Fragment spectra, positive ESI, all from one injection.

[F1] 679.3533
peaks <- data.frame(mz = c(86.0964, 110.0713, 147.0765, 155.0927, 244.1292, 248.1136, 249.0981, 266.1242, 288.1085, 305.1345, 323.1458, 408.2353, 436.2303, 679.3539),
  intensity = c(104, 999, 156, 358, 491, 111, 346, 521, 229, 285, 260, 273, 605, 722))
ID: Ion C29H47N10O9+, likely [M+H]+ of C29H46N10O9; structure open. Class: Polypeptides. Estimated probability 1.00. RT 45 s.
Peak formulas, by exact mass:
86.0964: C5H12N+
110.0713: C5H8N3+
147.0765: C5H11N2O3+
155.0927: C6H11N4O+
244.1292: C10H18N3O4+
249.0981: C11H13N4O3+
305.1345: C12H21N2O7+
679.3539: C29H47N10O9+ (precursor)
Ranked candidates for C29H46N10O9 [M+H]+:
CC(C)CC(NC(=O)CNC(=O)C(CCC(N)=O)NC(=O)C(N)Cc1cnc[nH]1)C(=O)N1CCCC1C(=O)NC(CCC(N)=O)C(=O)O: 0.42
CCC(C)C(NC(=O)CNC(=O)C(CCC(N)=O)NC(=O)C(N)Cc1cnc[nH]1)C(=O)N1CCCC1C(=O)NC(CCC(N)=O)C(=O)O (in silico): 0.05
other: 0.53

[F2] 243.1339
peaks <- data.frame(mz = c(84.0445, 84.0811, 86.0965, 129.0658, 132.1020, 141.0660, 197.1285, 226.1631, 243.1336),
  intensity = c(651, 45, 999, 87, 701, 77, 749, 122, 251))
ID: Ion formula C11H19N2O4+; adduct and structure open. Class: Carboxylic acids and derivatives. Estimated probability 1.00. RT 46 s.
Peak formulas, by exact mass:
84.0445: C4H6NO+ (loss of C7H13NO3)
84.0811: C5H10N+ (loss of C6H9NO4)
86.0965: C5H12N+ (loss of C6H7NO4)
129.0658: C5H9N2O2+ (loss of C6H10O2)
132.1020: C6H14NO2+ (loss of C5H5NO2)
141.0660: C6H9N2O2+ (loss of C5H10O2)
197.1285: C10H17N2O2+ (loss of CH2O2)
243.1336: C11H19N2O4+ (precursor)

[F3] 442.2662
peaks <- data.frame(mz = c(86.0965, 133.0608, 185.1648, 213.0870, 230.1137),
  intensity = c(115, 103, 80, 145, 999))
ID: Ion C20H36N5O6+, likely [M+H]+ of C20H35N5O6; structure open. Estimated probability 0.98. RT 48 s.
Peak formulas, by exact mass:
86.0965: C5H12N+
133.0608: C4H9N2O3+
185.1648: C10H21N2O+
213.0870: C9H13N2O4+
230.1137: C9H16N3O4+
Ranked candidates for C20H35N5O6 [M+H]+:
CCC(C)C(N)C(=O)NC(C(=O)N1CCCC1C(=O)NC(CC(N)=O)C(=O)O)C(C)C (in silico): 0.10
CC(C)CC(N)C(=O)NC(C(=O)N1CCCC1C(=O)NC(CC(N)=O)C(=O)O)C(C)C (in silico): 0.07
other: 0.83

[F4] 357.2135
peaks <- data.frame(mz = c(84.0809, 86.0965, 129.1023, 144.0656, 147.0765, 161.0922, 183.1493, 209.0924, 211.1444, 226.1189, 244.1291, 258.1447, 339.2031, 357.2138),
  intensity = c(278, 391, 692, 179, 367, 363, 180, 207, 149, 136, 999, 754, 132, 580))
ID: Ion C16H29N4O5+, likely [M+H]+ of C16H28N4O5; structure open. Estimated probability 0.94. RT 44 s.
Peak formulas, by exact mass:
84.0809: C5H10N+
86.0965: C5H12N+
129.1023: C6H13N2O+
144.0656: C6H10NO3+
147.0765: C5H11N2O3+
161.0922: C6H13N2O3+ (loss of C10H16N2O2)
183.1493: C10H19N2O+ (loss of C6H10N2O4)
209.0924: C10H13N2O3+ (loss of C6H16N2O2)
211.1444: C11H19N2O2+ (loss of C5H10N2O3)
226.1189: C10H16N3O3+ (loss of C6H13NO2)
244.1291: C10H18N3O4+ (loss of C6H11NO)
258.1447: C11H20N3O4+ (loss of C5H9NO)
339.2031: C16H27N4O4+ (loss of H2O)
357.2138: C16H29N4O5+ (precursor)

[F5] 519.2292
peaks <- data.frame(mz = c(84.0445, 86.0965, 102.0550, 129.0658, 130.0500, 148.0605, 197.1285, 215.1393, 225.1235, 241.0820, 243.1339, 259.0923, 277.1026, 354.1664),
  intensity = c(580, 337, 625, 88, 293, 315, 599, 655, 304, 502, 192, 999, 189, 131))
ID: Ion C21H35N4O11+, likely [M+H]+ of C21H34N4O11; structure open. Class: Polypeptides. Estimated probability 0.99. RT 45 s.
Peak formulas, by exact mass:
84.0445: C4H6NO+
86.0965: C5H12N+
102.0550: C4H8NO2+
129.0658: C5H9N2O2+
130.0500: C5H8NO3+
148.0605: C5H10NO4+
197.1285: C10H17N2O2+
215.1393: C10H19N2O3+
225.1235: C11H17N2O3+
241.0820: C10H13N2O5+
243.1339: C11H19N2O4+
259.0923: C10H15N2O6+
277.1026: C10H17N2O7+
354.1664: C16H24N3O6+ (loss of C5H11NO5)
Ranked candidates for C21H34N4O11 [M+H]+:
CC(C)CC(NC(=O)C(N)CCC(=O)O)C(=O)NC(CCC(=O)O)C(=O)NC(CCC(=O)O)C(=O)O (in silico): 0.15
other: 0.85

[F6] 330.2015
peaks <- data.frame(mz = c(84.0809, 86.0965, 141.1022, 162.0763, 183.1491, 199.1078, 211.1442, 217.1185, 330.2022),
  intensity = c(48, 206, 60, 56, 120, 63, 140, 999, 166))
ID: Ion C15H28N3O5+, likely [M+H]+ of C15H27N3O5; structure open. Class: Carboxylic acids and derivatives. Estimated probability 0.99. RT 46 s.
Peak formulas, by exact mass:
84.0809: C5H10N+
86.0965: C5H12N+
141.1022: C7H13N2O+ (loss of C8H15NO4)
162.0763: C6H12NO4+ (loss of C9H16N2O)
183.1491: C10H19N2O+ (loss of C5H9NO4)
199.1078: C9H15N2O3+ (loss of C6H13NO2)
211.1442: C11H19N2O2+ (loss of C4H9NO3)
217.1185: C9H17N2O4+ (loss of C6H11NO)
330.2022: C15H28N3O5+ (precursor)
Ranked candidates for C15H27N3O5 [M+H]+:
Ile-Pro-Thr, CCC(C)C(N)C(=O)N1CCCC1C(=O)NC(C(=O)O)C(C)O: 0.30
Leu-Pro-Thr, CC(C)CC(N)C(=O)N1CCCC1C(=O)NC(C(=O)O)C(C)O: 0.17
other: 0.53

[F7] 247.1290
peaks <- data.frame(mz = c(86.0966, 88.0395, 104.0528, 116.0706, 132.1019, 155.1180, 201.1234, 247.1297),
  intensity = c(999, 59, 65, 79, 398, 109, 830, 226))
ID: Ion formula C10H19N2O5+; adduct and structure open. Estimated probability 1.00. RT 47 s.
Peak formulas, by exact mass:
86.0966: C5H12N+ (loss of C5H7NO5)
88.0395: C3H6NO2+ (loss of C7H13NO3)
116.0706: C5H10NO2+ (loss of C5H9NO3)
132.1019: C6H14NO2+ (loss of C4H5NO3)
155.1180: C8H15N2O+ (loss of C2H4O4)
201.1234: C9H17N2O3+ (loss of CH2O2)
247.1297: C10H19N2O5+ (precursor)

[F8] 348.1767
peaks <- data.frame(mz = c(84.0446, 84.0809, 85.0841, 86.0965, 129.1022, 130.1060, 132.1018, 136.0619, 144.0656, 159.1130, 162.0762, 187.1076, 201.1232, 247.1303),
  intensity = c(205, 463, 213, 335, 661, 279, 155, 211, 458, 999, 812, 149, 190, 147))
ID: Ion C14H26N3O7+, likely [M+H]+ of C14H25N3O7; structure open. Estimated probability 0.97. RT 46 s.
Peak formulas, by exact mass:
84.0446: C4H6NO+
84.0809: C5H10N+
86.0965: C5H12N+
129.1022: C6H13N2O+
132.1018: C6H14NO2+
144.0656: C6H10NO3+
159.1130: C7H15N2O2+ (loss of C7H11NO5)
162.0762: C6H12NO4+ (loss of C8H14N2O3)
187.1076: C8H15N2O3+ (loss of C6H11NO4)
201.1232: C9H17N2O3+ (loss of C5H9NO4)

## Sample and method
Organism: Bacillus subtilis
Acquired on: Q-Exactive
Genotype: wild type
Data set: SystemWide MS course MZmine-GNPS tutorial Test Data
